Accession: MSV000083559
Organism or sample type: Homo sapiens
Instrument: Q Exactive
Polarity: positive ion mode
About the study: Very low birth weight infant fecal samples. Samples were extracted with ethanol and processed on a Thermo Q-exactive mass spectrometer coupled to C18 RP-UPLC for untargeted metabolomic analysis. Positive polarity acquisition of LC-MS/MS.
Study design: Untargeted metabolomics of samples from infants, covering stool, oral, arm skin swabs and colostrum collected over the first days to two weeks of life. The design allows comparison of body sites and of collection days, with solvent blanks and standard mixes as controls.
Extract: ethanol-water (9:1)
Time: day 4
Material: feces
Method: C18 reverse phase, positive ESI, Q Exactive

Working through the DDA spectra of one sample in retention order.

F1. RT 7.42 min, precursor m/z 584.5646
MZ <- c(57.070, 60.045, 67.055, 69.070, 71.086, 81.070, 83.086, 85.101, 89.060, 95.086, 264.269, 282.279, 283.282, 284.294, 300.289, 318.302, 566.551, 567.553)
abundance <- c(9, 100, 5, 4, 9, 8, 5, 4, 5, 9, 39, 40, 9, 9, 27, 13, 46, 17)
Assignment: Ion C36H74NO4+, likely [M+H]+ of C36H73NO4; structure open.

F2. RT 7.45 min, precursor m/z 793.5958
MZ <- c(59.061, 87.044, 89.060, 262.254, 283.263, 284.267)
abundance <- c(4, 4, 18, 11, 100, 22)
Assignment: Unknown.

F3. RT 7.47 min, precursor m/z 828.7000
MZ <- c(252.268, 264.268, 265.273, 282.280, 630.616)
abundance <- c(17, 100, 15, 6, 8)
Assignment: Unassigned.

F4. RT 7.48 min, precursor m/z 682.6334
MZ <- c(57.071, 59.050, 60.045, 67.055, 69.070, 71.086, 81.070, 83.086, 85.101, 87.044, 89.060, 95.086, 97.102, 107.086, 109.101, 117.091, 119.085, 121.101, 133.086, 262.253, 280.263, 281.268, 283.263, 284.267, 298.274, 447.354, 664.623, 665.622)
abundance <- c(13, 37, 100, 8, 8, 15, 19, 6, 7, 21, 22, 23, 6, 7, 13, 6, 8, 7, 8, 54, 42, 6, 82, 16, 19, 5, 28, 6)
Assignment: Composition C42H84NO5+; not identified further.

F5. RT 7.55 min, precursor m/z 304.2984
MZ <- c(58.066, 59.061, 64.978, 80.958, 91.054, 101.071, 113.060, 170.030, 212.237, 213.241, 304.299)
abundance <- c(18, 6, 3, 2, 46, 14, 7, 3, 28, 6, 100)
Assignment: [M]+ of C21H38N: Benzododecinium, CCCCCCCCCCCC[N+](C)(C)Cc1ccccc1, or an isomer much like it.
Possible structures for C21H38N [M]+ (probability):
Benzododecinium, CCCCCCCCCCCC[N+](C)(C)Cc1ccccc1, p=0.97
none of these, p=0.03
